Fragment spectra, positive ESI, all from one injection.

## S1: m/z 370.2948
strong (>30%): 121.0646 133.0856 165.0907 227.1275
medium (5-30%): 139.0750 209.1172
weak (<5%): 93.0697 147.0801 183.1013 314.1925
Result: Fragments: 227.1275 C12H19O4+, 165.0907 C10H13O2+, 121.0646 C8H9O+. Likely formula C21H36O4 ([M+NH4]+, ion C21H40NO4+). Class: Phenol ethers. RT = 1003 s.
Candidates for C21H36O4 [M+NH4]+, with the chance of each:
- CCCCCCC(C)(C)c1ccc(OCCOCCOCCO)cc1, p=29%
- not listed, p=71%

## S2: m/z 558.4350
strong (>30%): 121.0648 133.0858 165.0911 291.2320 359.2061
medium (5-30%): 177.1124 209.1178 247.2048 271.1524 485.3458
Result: Assigned ions: 359.2061 C18H31O7+, 291.2320 C19H31O2+, 165.0911 C10H13O2+. Likely formula C31H56O7 ([M+NH4]+, ion C31H60NO7+). RT = 1208 s

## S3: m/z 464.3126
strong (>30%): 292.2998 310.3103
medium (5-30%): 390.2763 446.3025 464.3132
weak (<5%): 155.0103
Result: [M+H]+ of LPE O-18:2, C23H46NO6P. RT = 1218 s

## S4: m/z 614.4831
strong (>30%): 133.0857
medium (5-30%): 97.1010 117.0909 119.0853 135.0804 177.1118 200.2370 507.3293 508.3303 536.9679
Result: The ion is C31H68NO10+. Class: Organooxygen compounds. RT = 1088 s

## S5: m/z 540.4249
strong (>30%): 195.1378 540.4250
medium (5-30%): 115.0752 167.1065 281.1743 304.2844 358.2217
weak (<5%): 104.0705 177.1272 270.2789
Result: Fragment formulas: 281.1743 C16H25O4+, 195.1378 C12H19O2+, 167.1065 C10H15O2+, 115.0752 C6H11O2+. Tentative composition C31H58NO6+. RT = 1263 s

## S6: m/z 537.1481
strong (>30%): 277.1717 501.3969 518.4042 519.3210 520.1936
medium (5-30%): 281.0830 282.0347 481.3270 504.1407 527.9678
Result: No annotation. RT = 1283 s

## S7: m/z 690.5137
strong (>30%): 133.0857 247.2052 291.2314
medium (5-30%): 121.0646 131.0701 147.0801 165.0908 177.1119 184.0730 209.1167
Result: Likely formula C37H68O10 ([M+NH4]+, ion C37H72NO10+). Class: Phenol ethers. RT = 1123 s.
Candidates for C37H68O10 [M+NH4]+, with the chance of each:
- CCCCCCCCCc1ccc(OCCOCCOCCOCCOCCOCCOCCOCCOCCOCCCC)cc1, p=13%
- CCCCCCCCCc1ccc(OCCOCCOCCOCCOCCOCCOCCOCCOCCOC(C)(C)C)cc1 (in silico), p=7%
- not listed, p=80%

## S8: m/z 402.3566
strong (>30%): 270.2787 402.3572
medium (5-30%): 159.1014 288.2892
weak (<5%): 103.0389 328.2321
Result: Tentative composition C23H48NO4+. RT = 1303 s

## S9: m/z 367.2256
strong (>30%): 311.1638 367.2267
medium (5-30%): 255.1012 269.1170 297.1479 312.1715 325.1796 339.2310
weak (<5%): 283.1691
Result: Tentative composition C24H31O3+. Another ion of the same compound would help confirm this. RT = 1193 s

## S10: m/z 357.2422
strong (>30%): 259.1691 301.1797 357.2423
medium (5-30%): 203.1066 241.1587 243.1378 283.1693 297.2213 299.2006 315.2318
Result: Main product ions: 301.1797 C19H25O3+, 299.2006 C20H27O2+, 259.1691 C17H23O2+. The ion is C23H33O3+. RT = 1358 s

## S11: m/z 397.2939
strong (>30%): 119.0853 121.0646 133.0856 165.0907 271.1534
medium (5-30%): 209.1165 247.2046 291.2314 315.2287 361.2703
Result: Fragments: 271.1534 C14H23O5+, 247.2046 C17H27O+, 209.1165 C12H17O3+, 165.0907 C10H13O2+, 121.0646 C8H9O+, 119.0853 C9H11+. Likely formula C23H40O5 ([M+H]+, ion C23H41O5+). RT = 972 s.
Candidates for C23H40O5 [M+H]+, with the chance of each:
- nonoxynol 4, CCCCCCCCCc1ccc(OCCOCCOCCOCCO)cc1, p=48%
- CCCCCCC(C)(C)c1ccc(OCCOCCOCCOCCO)cc1, p=8%
- not listed, p=44%

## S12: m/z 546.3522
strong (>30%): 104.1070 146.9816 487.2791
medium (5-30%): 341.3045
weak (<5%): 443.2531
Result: Peaks explained: 487.2791 C23H45NaO7P+, 104.1070 C5H14NO+. Lipid LPC 18:0 (C26H54NO7P, [M+Na]+), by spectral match. Branching and the place of the chain on the backbone are not determined. Belongs to lysophosphatidylcholine. RT = 1285 s

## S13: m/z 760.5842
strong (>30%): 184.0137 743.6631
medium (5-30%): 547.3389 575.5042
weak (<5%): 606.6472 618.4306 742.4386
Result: The ion is C42H83NO8P+. Class: Glycerophospholipids. RT = 1107 s

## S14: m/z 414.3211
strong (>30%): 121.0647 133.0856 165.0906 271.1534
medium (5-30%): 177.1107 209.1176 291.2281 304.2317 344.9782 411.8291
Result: Likely formula C23H40O5 ([M+NH4]+, ion C23H44NO5+). RT = 974 s.
Candidates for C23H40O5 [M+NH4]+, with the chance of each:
- CCCCCCC(C)(C)c1ccc(OCCOCCOCCOCCO)cc1, p=19%
- not listed, p=81%

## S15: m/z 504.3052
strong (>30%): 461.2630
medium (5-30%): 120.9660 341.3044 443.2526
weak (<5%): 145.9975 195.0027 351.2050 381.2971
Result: Lipid LPE 18:0 (C23H48NO7P, [M+Na]+), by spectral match. Compound class: lysophosphatidylethanolamine. RT = 1321 s

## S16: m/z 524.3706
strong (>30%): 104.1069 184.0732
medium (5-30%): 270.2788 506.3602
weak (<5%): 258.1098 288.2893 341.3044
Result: LPC 18:0, C26H54NO7P, [M+H]+; lysophosphatidylcholine by its class-specific fragments. RT = 1270 s

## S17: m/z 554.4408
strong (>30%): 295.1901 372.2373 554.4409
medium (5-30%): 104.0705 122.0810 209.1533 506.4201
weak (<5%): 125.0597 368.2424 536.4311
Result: The ion is C32H60NO6+. RT = 1246 s

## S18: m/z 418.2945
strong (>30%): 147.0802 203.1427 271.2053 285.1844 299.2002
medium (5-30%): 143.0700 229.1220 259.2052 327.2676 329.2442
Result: The ion is C25H40NO4+. RT = 1244 s

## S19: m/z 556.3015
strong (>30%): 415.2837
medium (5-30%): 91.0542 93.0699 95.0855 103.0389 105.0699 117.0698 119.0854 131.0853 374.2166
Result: The ion is C28H47NO8P+. Class: Glycerophospholipids. RT = 1059 s

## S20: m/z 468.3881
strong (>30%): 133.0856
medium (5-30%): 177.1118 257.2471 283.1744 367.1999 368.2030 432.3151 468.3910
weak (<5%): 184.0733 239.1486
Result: Likely formula C24H50O7 ([M+NH4]+, ion C24H54NO7+). Class: Organooxygen compounds. RT = 1041 s.
Candidates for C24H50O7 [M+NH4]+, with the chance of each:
- Hexaethylene glycol monododecyl ether, CCCCCCCCCCCCOCCOCCOCCOCCOCCOCCO, p=55%
- not listed, p=45%

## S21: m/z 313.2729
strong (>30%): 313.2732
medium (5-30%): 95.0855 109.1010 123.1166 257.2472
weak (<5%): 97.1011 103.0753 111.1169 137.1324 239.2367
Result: The ion is C19H37O3+. Class: Glycerolipids. RT = 1304 s

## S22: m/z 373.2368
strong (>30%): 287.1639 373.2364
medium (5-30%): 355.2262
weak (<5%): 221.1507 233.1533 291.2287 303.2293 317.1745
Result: The ion is C23H33O4+. RT = 1312 s

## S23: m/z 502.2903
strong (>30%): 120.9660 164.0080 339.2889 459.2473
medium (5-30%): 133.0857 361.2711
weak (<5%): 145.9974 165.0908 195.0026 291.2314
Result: Likely formula C23H46NO7P ([M+Na]+, ion C23H46NNaO7P+). Class: Glycerophospholipids. RT = 1087 s

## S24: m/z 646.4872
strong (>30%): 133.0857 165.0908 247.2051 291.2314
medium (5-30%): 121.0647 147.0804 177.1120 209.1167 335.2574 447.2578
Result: Main product ions: 291.2314 C19H31O2+, 247.2051 C17H27O+, 165.0908 C10H13O2+. Likely formula C35H64O9 ([M+NH4]+, ion C35H68NO9+). Class: Phenol ethers. RT = 1146 s.
Candidates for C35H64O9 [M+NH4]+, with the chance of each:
- CCCCCCCCCc1ccc(OCCOCCOCCOCCOCCOCCOCCOCCOCCCC)cc1, p=8%
- CCCCCCCCCc1ccc(OCCOCCOCCOCCOCCOCCOCCOCCOC(C)(C)C)cc1 (in silico), p=6%
- not listed, p=86%

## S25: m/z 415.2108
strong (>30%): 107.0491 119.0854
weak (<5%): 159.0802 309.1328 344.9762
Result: Main product ions: 119.0854 C9H11+, 107.0491 C7H7O+. The ion is C24H31O6+. RT = 1178 s

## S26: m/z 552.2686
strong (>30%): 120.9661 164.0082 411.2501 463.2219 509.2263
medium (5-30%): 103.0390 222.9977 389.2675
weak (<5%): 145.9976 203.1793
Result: Likely formula C26H44NO8P ([M+Na]+, ion C26H44NNaO8P+). Class: Glycerophospholipids. RT = 967 s.
Candidates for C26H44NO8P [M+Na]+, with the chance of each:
- CCCCCC=CCC=CCC=CCC=CCCCC(=O)OC(COC=O)COP(=O)(O)OCCN (in silico), p=14%
- CCCCCC=CCC=CCC=CCC=CCCCC(=O)OCC(COP(=O)(O)OCCN)OC=O (in silico), p=6%
- not listed, p=80%

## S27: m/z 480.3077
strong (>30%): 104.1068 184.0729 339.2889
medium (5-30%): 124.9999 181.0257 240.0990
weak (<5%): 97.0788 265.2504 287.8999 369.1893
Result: Fragment formulas: 339.2889 C21H39O3+, 240.0990 C8H19NO5P+, 184.0729 C5H15NO4P+, 181.0257 C5H10O5P+, 124.9999 C2H6O4P+, 104.1068 C5H14NO+. The ion is C23H47NO7P+. Class: Glycerophospholipids. RT = 1143 s

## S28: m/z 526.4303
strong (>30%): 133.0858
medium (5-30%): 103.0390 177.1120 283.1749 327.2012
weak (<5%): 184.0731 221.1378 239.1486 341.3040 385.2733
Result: Likely formula C27H56O8 ([M+NH4]+, ion C27H60NO8+). Class: Organooxygen compounds. RT = 1089 s.
Candidates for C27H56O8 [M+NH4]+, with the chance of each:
- CCCCCCCCCCCCCOCCOCCOCCOCCOCCOCCOCCO, p=17%
- CCCCCCCCCCCC(C)OCCOCCOCCOCCOCCOCCOCCO (in silico), p=9%
- not listed, p=74%

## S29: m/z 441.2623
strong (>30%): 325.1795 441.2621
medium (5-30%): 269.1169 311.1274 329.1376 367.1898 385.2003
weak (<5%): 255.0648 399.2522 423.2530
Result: The ion is C27H37O5+. RT = 1226 s

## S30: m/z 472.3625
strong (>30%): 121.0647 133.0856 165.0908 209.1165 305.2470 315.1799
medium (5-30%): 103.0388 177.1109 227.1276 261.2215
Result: Likely formula C26H46O6 ([M+NH4]+, ion C26H50NO6+). RT = 1022 s.
Candidates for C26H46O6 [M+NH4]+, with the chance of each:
- CCCCCCCCCCc1ccc(OCCOCCOCCOCCOCCO)cc1 (in silico), p=15%
- not listed, p=85%

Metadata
Sample origin: Homo sapiens
MS platform: LTQ Orbitrap Velos
Preparation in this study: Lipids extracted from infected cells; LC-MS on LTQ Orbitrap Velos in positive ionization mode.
Sample: time: 12 h post-infection; method: lipidomics, positive ionization, LTQ Orbitrap Velos; strain: 2B4; material: cells; treatment: icSARS-CoV delta ORF6 mutant infection; dose: MOI 5
Study: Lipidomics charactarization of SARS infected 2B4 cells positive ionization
Keywords: proteomics
